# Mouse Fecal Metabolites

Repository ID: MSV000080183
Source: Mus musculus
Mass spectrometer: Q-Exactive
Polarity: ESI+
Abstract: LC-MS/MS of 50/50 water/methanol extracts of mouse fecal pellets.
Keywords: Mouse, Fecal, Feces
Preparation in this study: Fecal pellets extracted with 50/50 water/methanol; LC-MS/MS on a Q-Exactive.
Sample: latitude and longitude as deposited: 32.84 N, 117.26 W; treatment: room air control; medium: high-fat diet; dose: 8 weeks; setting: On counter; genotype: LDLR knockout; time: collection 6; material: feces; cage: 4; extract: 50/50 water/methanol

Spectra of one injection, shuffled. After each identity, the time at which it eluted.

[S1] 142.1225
142.123 -> I=100.0 "C8H16NO+ (precursor)"
97.101 -> I=17.7 "C7H13+ (loss of CH3NO)"
55.055 -> I=11.6 "C4H7+ (loss of C4H9NO)"
98.096 -> I=11.0 "C6H12N+ (loss of C2H4O)"
125.060 -> I=8.0
57.070 -> I=7.3 "C4H9+ (loss of C4H7NO)"
98.060 -> I=6.8 "C5H8NO+ (loss of C3H8)"
97.065 -> I=6.6 "C6H9O+ (loss of C2H7N)"
69.070 -> I=6.5 "C5H9+ (loss of C3H7NO)"
86.096 -> I=5.2 "C5H12N+ (loss of C3H4O)"
83.086 -> I=5.1 "C6H11+ (loss of C2H5NO)"
79.018 -> I=5.0
71.049 -> I=4.5 "C4H7O+ (loss of C4H9N)"
81.070 -> I=4.1 "C6H9+ (loss of C2H7NO)"
107.086 -> I=3.9 "C8H11+ (loss of H2O + NH3)"
88.023 -> I=3.6
79.055 -> I=3.6 "C6H7+ (loss of C2H9NO)"
113.965 -> I=3.6
Annotation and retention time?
Tentative composition C8H16NO+. Observed at 2.9 min.

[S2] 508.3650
100.076 -> I=100.0 "C5H10NO+"
454.332 -> I=39.9 "C29H44NO3+ (loss of 3 H2O)"
118.086 -> I=32.3 "C5H12NO2+"
472.342 -> I=20.9 "C29H46NO4+ (loss of 2 H2O)"
337.252 -> I=16.6
455.335 -> I=15.9
200.128 -> I=12.6 "C10H18NO3+"
101.060 -> I=8.8 "C5H9O2+"
319.241 -> I=8.4
213.164 -> I=7.7 "C16H21+"
473.346 -> I=7.6
209.132 -> I=7.3 "C16H17+"
101.079 -> I=5.9
227.143 -> I=5.8 "C16H19O+"
159.117 -> I=5.2 "C12H15+"
199.148 -> I=4.7 "C15H19+"
338.255 -> I=4.7
490.354 -> I=4.6 "C29H48NO5+ (loss of H2O)"
Which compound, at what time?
Ion C29H50NO6+, likely [M+H]+ of C29H49NO6; structure open. Class: Steroids and steroid derivatives. Observed at 4.1 min.

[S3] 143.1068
97.101 -> I=100.0 "C7H13+ (loss of CH2O2)"
55.055 -> I=75.8 "C4H7+ (loss of C4H8O2)"
121.966 -> I=38.8
98.097 -> I=34.7
99.044 -> I=27.1 "C5H7O2+ (loss of C3H8)"
122.019 -> I=25.5
69.070 -> I=19.1 "C5H9+ (loss of C3H6O2)"
98.060 -> I=14.4
79.018 -> I=13.9
88.023 -> I=10.8
98.105 -> I=9.9
84.960 -> I=9.4
71.049 -> I=9.2 "C4H7O+ (loss of C4H8O)"
83.086 -> I=9.2 "C6H11+ (loss of C2H4O2)"
125.096 -> I=7.5 "C8H13O+ (loss of H2O)"
72.081 -> I=7.1
127.039 -> I=6.8
120.025 -> I=6.8
Annotation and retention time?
Ion C8H15O2+, likely [M+H]+ of C8H14O2; structure open. Observed at 2.8 min.
Chance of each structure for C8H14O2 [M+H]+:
  CCCC1CCCC(=O)O1: 0.08
  6-ethyl-3-methyloxan-2-one, CCC1CCC(C)C(=O)O1: 0.05
  gamma-Octanolactone, CCCCC1CCC(=O)O1: 0.04
  something else: 0.83

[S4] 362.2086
70.065 -> I=100.0 "C4H8N+"
72.081 -> I=84.6 "C4H10N+"
120.081 -> I=74.2 "C8H10N+"
194.081 -> I=72.1 "C10H12NO3+"
215.139 -> I=60.1 "C10H19N2O3+"
86.096 -> I=57.7 "C5H12N+"
166.086 -> I=39.3 "C9H12NO2+"
203.121 -> I=36.3
152.070 -> I=30.0 "C8H10NO2+"
219.150 -> I=26.7 "C13H19N2O+"
171.149 -> I=25.2 "C9H19N2O+"
116.071 -> I=21.1 "C5H10NO2+"
104.053 -> I=19.2
158.100 -> I=18.0
217.134 -> I=13.7 "C13H17N2O+"
362.207 -> I=12.6 "C19H28N3O4+ (precursor)"
231.116 -> I=12.4 "C18H15+"
199.144 -> I=12.0 "C10H19N2O2+"
Annotation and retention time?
Ion C19H28N3O4+, likely [M+H]+ of C19H27N3O4; structure open. Observed at 2.5 min.
Chance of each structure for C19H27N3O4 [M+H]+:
  Pro-Val-Phe, CC(C)C(NC(=O)C1CCCN1)C(=O)NC(Cc1ccccc1)C(=O)O: 0.05
  Pro-Phe-Val, CC(C)C(NC(=O)C(Cc1ccccc1)NC(=O)C1CCCN1)C(=O)O: 0.05
  something else: 0.90

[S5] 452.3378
62.060 -> I=100.0 "C2H8NO+"
416.316 -> I=47.2 "C26H42NO3+ (loss of 2 H2O)"
398.305 -> I=26.3 "C26H40NO2+ (loss of 3 H2O)"
81.070 -> I=20.6 "C6H9+"
95.086 -> I=17.8 "C7H11+"
434.328 -> I=17.3 "C26H44NO4+ (loss of H2O)"
159.119 -> I=17.1
107.085 -> I=16.3 "C8H11+"
180.102 -> I=15.5
109.101 -> I=14.4 "C8H13+"
417.319 -> I=14.4
99.080 -> I=14.0
126.022 -> I=13.7
145.101 -> I=13.2 "C11H13+"
337.252 -> I=12.4 "C24H33O+"
161.132 -> I=12.0 "C12H17+"
119.085 -> I=12.0 "C9H11+"
121.101 -> I=11.8 "C9H13+"
Identity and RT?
Level 3: related to the [M+H]+ ion of Ala-aMCA, CC(NC(=O)CCC(C)C1CCC2C3C(O)C(O)C4CC(O)CCC4(C)C3CCC12C)C(=O)O, with -CO (-27.9949 Da). Likely C26H45NO5, observed as [M+H]+. The link is tentative. Observed at 3.5 min.

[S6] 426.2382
120.081 -> I=100.0 "C8H10N+"
86.096 -> I=78.1 "C5H12N+"
233.165 -> I=42.7 "C14H21N2O+"
103.039 -> I=14.2 "C4H7O3+"
70.065 -> I=12.7 "C4H8N+"
261.159 -> I=11.5 "C15H21N2O2+"
121.084 -> I=8.8
165.091 -> I=8.2 "C10H13O2+"
83.049 -> I=7.4 "C5H7O+"
72.082 -> I=5.9 "C4H10N+"
126.022 -> I=5.9
166.088 -> I=5.8
180.105 -> I=5.8
234.172 -> I=5.7
313.154 -> I=5.6 "C18H21N2O3+"
267.152 -> I=5.4
81.070 -> I=5.1 "C6H9+"
87.100 -> I=4.6
Annotation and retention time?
Ion C24H32N3O4+, likely [M+H]+ of C24H31N3O4; structure open. Class: Polypeptides. Observed at 3.2 min.
Chance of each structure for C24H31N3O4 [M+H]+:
  Ile-Phe-Phe, CCC(C)C(N)C(=O)NC(Cc1ccccc1)C(=O)NC(Cc1ccccc1)C(=O)O: 0.44
  Leu-Phe-Phe, CC(C)CC(N)C(=O)NC(Cc1ccccc1)C(=O)NC(Cc1ccccc1)C(=O)O: 0.09
  something else: 0.47

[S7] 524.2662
524.268 -> I=100.0 "C27H42NO7S+ (precursor)"
506.257 -> I=60.8 "C27H40NO6S+ (loss of H2O)"
488.247 -> I=40.0 "C27H38NO5S+ (loss of 2 H2O)"
118.086 -> I=30.9 "C5H12NO2+"
211.066 -> I=23.9 "C10H13NO2S+•"
507.259 -> I=22.1
72.081 -> I=16.6 "C4H10N+"
489.250 -> I=15.2
107.087 -> I=14.0
212.074 -> I=13.8 "C10H14NO2S+"
164.053 -> I=13.2 "C9H10NS+"
95.086 -> I=12.7 "C7H11+"
81.070 -> I=12.6 "C6H9+"
470.236 -> I=12.4 "C27H36NO4S+ (loss of 3 H2O)"
442.242 -> I=11.3 "C26H36NO3S+ (loss of CH6O4)"
133.103 -> I=11.1
109.102 -> I=10.9
166.071 -> I=10.8 "C5H12NO5+"
Which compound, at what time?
Composition C27H42NO7S+; not identified further. Observed at 4.0 min.

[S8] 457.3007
229.154 -> I=100.0 "C11H21N2O3+"
116.071 -> I=97.1 "C5H10NO2+"
86.096 -> I=53.0 "C5H12N+"
70.065 -> I=30.7 "C4H8N+"
72.081 -> I=10.8 "C4H10N+"
230.158 -> I=8.6
373.176 -> I=7.4
215.139 -> I=6.8 "C10H19N2O3+"
117.074 -> I=4.4
164.107 -> I=3.5
227.103 -> I=3.2
173.092 -> I=3.0
214.118 -> I=2.7
217.119 -> I=2.4
187.109 -> I=2.3
186.124 -> I=2.3
155.081 -> I=2.1
87.100 -> I=2.1
Annotation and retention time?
Composition C22H41N4O6+; not identified further. Class: Carboxylic acids and derivatives. Observed at 1.2 min.

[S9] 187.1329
151.112 -> I=100.0 "C10H15O+ (loss of 2 H2O)"
109.101 -> I=90.0 "C8H13+ (loss of C2H6O3)"
133.101 -> I=88.5 "C10H13+ (loss of 3 H2O)"
107.085 -> I=33.0 "C8H11+ (loss of C2H8O3)"
123.117 -> I=26.5 "C9H15+ (loss of CH2O2 + H2O)"
88.022 -> I=24.6
169.122 -> I=24.0 "C10H17O2+ (loss of H2O)"
127.077 -> I=22.3
81.070 -> I=22.2 "C6H9+"
152.115 -> I=14.7
105.070 -> I=13.4 "C8H9+ (loss of C2H10O3)"
85.065 -> I=12.2 "C5H9O+"
93.070 -> I=12.1 "C7H9+ (loss of C3H10O3)"
91.054 -> I=12.0 "C7H7+ (loss of C3H12O3)"
69.070 -> I=11.4 "C5H9+"
109.065 -> I=11.1 "C7H9O+ (loss of C3H10O2)"
134.106 -> I=10.4
187.131 -> I=10.4 "C10H19O3+ (precursor)"
Annotation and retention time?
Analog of 3-hydroxylauric acid (CCCCCCCCCC(O)CC(=O)O); mass difference -30.0470, -C2H6. So [M+H]+ of C10H18O3. The scaffold is a hypothesis. Observed at 2.9 min.

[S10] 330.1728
107.085 -> I=100.0 "C8H11+"
149.132 -> I=95.2 "C11H17+"
205.159 -> I=79.9 "C14H21O+"
121.101 -> I=47.6 "C9H13+"
95.085 -> I=40.8 "C7H11+"
187.148 -> I=34.1 "C14H19+"
109.101 -> I=31.6 "C8H13+"
126.022 -> I=31.1 "C2H8NO3S+"
177.164 -> I=28.9 "C13H21+"
313.179 -> I=24.3
93.070 -> I=23.6 "C7H9+"
208.064 -> I=22.7 "C7H14NO4S+"
163.111 -> I=20.8 "C11H15O+"
145.101 -> I=19.2 "C11H13+"
81.070 -> I=19.2 "C6H9+"
149.096 -> I=19.1 "C10H13O+"
147.117 -> I=18.9 "C11H15+"
330.175 -> I=18.2 "C16H28NO4S+ (precursor)"
Annotation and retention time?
Formula C16H27NO4S ([M+H]+), rings plus double bonds: 4. No structure assigned. Observed at 2.9 min.

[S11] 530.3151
126.022 -> I=100.0 "C2H8NO3S+"
476.283 -> I=69.4 "C27H42NO4S+ (loss of 3 H2O)"
415.320 -> I=49.6
351.268 -> I=30.3 "C25H35O+"
477.286 -> I=25.1
145.101 -> I=24.5 "C11H13+"
159.117 -> I=22.3 "C12H15+"
241.158 -> I=17.1 "C17H21O+"
81.070 -> I=16.0 "C6H9+"
222.079 -> I=15.9 "C8H16NO4S+"
109.101 -> I=15.9 "C8H13+"
213.164 -> I=15.4 "C16H21+"
397.310 -> I=14.5
223.148 -> I=12.5 "C17H19+"
107.086 -> I=12.2 "C8H11+"
416.324 -> I=12.1
227.179 -> I=12.0 "C17H23+"
95.086 -> I=11.9 "C7H11+"
What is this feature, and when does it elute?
Ion C27H48NO7S+, likely [M+H]+ of C27H47NO7S; structure open. Class: Steroids and steroid derivatives. Observed at 3.8 min.
Chance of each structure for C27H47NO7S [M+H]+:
  CC(CCCC(=O)NCCS(=O)(=O)O)C1CCC2C3C(O)CC4CC(O)CCC4(C)C3CC(O)C12C (in silico): 0.14
  something else: 0.86

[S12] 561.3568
462.267 -> I=100.0 "C26H40NO4S+ (loss of C2H13NO3)"
126.022 -> I=69.8 "C2H8NO3S+"
337.252 -> I=64.7 "C16H37N2O3S+"
480.277 -> I=54.2 "C26H42NO5S+ (loss of C2H11NO2)"
463.270 -> I=36.8
319.241 -> I=34.1 "C16H35N2O2S+"
227.143 -> I=27.1 "C16H19O+"
209.132 -> I=27.1
481.281 -> I=20.3
338.255 -> I=20.2
159.117 -> I=18.2 "C12H15+"
208.064 -> I=13.9 "C7H14NO4S+"
199.148 -> I=13.8 "C15H19+"
464.270 -> I=12.2
116.071 -> I=12.0 "C5H10NO2+"
213.164 -> I=11.9 "C16H21+"
320.245 -> I=11.1
70.065 -> I=10.6 "C4H8N+"
Which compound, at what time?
Ion C28H53N2O7S+, likely [M+NH4]+ of C28H49NO7S; structure open. Class: Steroids and steroid derivatives. Observed at 3.5 min.

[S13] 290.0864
174.039 -> I=100.0 "C5H5N5NaO+"
159.028 -> I=92.6 "C5H4N4NaO+"
175.002 -> I=35.9
86.096 -> I=24.5
143.118 -> I=13.6
72.081 -> I=10.9 "C4H10N+"
120.081 -> I=9.0 "C8H10N+"
290.085 -> I=8.5 "C10H13N5NaO4+ (precursor)"
166.086 -> I=7.1
175.043 -> I=5.7
157.134 -> I=5.5
159.076 -> I=5.5 "C6H11N2O3+"
74.060 -> I=4.7 "C3H8NO+"
145.097 -> I=4.2
120.066 -> I=3.7
171.113 -> I=3.7
173.092 -> I=3.6
173.128 -> I=3.5
Identity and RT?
Ion C10H13N5NaO4+, likely [M+Na]+ of C10H13N5O4; structure open. Class: Purine nucleosides. Observed at 0.5 min.
Chance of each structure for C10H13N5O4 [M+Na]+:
  2'-Deoxyguanosine, N=c1nc(O)c2ncn(C3CC(O)C(CO)O3)c2[nH]1: 0.30
  Nn1cnc2c(ncn2C2CC(O)C(CO)O2)c1=O: 0.23
  Nc1nc(=O)c2ncn(C3OC(CO)CC3O)c2[nH]1: 0.03
  something else: 0.44

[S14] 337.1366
120.081 -> I=100.0 "C8H10N+"
188.073 -> I=79.8
229.097 -> I=68.0 "C13H13N2O2+"
129.102 -> I=40.5 "C6H13N2O+"
302.107 -> I=37.4
72.081 -> I=37.4 "C4H10N+"
166.086 -> I=36.5 "C9H12NO2+"
146.060 -> I=35.2 "C9H8NO+"
127.050 -> I=29.2 "C5H7N2O2+"
136.076 -> I=25.4 "C8H10NO+"
116.071 -> I=25.0 "C5H10NO2+"
182.081 -> I=25.0 "C9H12NO3+"
319.128 -> I=23.6 "C14H20N2NaO5+ (loss of H2O)"
70.065 -> I=23.6 "C4H8N+"
86.096 -> I=23.6 "C5H12N+"
188.057 -> I=22.9
130.065 -> I=21.1 "C9H8N+"
301.117 -> I=20.6
Identity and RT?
Composition C14H22N2NaO6+; not identified further. This ion alone may not settle the call. Observed at 1.2 min.
